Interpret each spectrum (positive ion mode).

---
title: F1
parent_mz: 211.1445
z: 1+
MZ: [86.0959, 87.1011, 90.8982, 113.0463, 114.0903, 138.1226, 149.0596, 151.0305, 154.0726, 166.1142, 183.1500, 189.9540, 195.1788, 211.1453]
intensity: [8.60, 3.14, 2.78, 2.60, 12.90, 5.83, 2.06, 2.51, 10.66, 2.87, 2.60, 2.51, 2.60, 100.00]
label: ["C5H12N+", null, null, null, "C6H12NO+ (C5H7NO lost)", null, null, null, "C7H10N2O2+•", null, "C10H19N2O+ (CO lost)", null, null, "C11H19N2O2+ precursor"]
ID: Cyclo(proline-leucine), CC(C)CC1NC(=O)C2CCCN2C1=O or a close isomer (C11H18N2O2, [M+H]+). Eluted at 664 s.
Candidates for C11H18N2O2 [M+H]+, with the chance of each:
  Cyclo(proline-leucine), CC(C)CC1NC(=O)C2CCCN2C1=O, p=44%
  CCCCC1NC(=O)C2CCCN2C1=O, p=6%
  none of these, p=50%

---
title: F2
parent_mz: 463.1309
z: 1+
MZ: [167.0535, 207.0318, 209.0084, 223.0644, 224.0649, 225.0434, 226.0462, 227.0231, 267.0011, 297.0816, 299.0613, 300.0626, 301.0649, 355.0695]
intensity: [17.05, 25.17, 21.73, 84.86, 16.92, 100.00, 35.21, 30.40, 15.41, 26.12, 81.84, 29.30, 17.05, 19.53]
label: ["C6H12FO2S+", null, "C7H7F2O3S+", "C14H8FN2+", null, null, null, null, null, null, null, null, null, null]
ID: The ion is C23H22F3N2O3S+. Eluted at 356 s.

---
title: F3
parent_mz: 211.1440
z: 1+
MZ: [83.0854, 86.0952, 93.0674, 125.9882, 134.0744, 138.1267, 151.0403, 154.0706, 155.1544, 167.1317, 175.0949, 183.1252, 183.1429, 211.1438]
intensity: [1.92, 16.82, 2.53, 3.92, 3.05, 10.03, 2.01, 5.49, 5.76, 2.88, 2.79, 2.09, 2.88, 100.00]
label: ["C6H11+", "C5H12N+", null, null, null, "C9H16N+ (C2H3NO2 lost)", null, null, "C9H19N2+ (C2O2 lost)", null, null, null, null, "C11H19N2O2+ precursor"]
ID: The ion is C11H19N2O2+. Eluted at 679 s.
Candidates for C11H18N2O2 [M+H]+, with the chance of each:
  CCCCC1NC(=O)C2CCCN2C1=O, p=11%
  Cyclo(proline-leucine), CC(C)CC1NC(=O)C2CCCN2C1=O, p=10%
  none of these, p=79%

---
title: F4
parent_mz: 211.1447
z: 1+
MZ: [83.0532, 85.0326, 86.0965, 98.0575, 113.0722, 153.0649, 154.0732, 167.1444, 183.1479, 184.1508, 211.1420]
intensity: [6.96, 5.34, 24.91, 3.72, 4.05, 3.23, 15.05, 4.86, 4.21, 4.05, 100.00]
label: [null, null, "C5H12N+", null, null, "C7H9N2O2+ (C4H10 lost)", "C7H10N2O2+•", null, "C10H19N2O+ (CO lost)", null, "C11H19N2O2+ precursor"]
ID: C11H19N2O2+; most likely C11H18N2O2 as [M+H]+. No structure assigned. Eluted at 712 s.
Candidates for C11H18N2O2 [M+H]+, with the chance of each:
  Cyclo(proline-leucine), CC(C)CC1NC(=O)C2CCCN2C1=O, p=29%
  none of these, p=71%

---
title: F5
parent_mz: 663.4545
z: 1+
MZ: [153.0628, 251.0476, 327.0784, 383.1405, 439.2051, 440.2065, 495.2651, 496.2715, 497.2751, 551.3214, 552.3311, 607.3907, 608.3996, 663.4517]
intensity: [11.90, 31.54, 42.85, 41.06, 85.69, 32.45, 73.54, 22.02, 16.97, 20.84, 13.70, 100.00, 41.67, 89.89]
label: [null, null, null, "C22H24O4P+", "C26H32O4P+", null, "C30H40O4P+", "C30H41O4P+•", null, null, "C34H49O4P+•", "C38H56O4P+ (C4H8 lost)", "C38H57O4P+•", "C42H64O4P+ precursor"]
ID: [M+H]+ of C42H63O4P. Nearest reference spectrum Tris(2,4-di-tert-butylphenyl)phosphate, CC(C)(C)c1cc(C(C)(C)C)ccc1OP(=O)(Oc1ccc(C(C)(C)C)cc1C(C)(C)C)Oc1ccc(C(C)(C)C)cc1C(C)(C)C; the fit is partial, so an isomer is as likely. Eluted at 574 s.

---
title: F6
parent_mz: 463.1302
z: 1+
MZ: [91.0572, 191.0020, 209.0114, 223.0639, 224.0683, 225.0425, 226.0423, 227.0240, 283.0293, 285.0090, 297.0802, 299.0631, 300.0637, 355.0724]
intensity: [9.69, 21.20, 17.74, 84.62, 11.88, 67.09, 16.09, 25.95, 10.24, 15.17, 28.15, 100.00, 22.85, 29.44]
label: ["C4H11S+", null, null, null, null, null, null, null, null, null, null, null, null, null]
ID: The ion is C23H22F3N2O3S+. Eluted at 357 s.

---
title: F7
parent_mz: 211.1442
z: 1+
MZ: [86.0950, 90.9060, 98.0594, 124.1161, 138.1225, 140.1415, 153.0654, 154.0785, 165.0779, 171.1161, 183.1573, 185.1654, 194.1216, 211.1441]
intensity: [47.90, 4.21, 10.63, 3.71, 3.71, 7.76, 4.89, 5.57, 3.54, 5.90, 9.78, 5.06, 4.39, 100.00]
label: ["C5H12N+", null, "C5H8NO+", null, null, null, "C7H9N2O2+ (C4H10 lost)", null, null, null, null, null, null, "C11H19N2O2+ precursor"]
ID: The ion is C11H19N2O2+. Eluted at 704 s.

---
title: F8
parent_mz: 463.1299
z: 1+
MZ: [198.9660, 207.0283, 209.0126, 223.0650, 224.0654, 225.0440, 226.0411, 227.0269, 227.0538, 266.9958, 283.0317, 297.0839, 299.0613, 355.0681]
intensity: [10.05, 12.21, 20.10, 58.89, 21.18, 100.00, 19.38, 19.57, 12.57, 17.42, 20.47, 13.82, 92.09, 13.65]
label: [null, null, null, "C14H8FN2+", null, null, null, null, null, null, null, null, null, null]
ID: The ion is C23H22F3N2O3S+. Eluted at 356 s.

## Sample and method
Study organism: Homo sapiens
Mass spectrometer: maXis
Preparation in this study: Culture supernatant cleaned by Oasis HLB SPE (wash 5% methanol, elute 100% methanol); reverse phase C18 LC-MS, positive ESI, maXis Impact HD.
Material: culture supernatant
Extract: SPE, 100% methanol elution
Strain: Bacteroides finegoldii CL09T03C10
Setting: anaerobic
Medium: reinforced clostridial medium
Method: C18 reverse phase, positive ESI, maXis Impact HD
Project: HMP cultures full set
MassIVE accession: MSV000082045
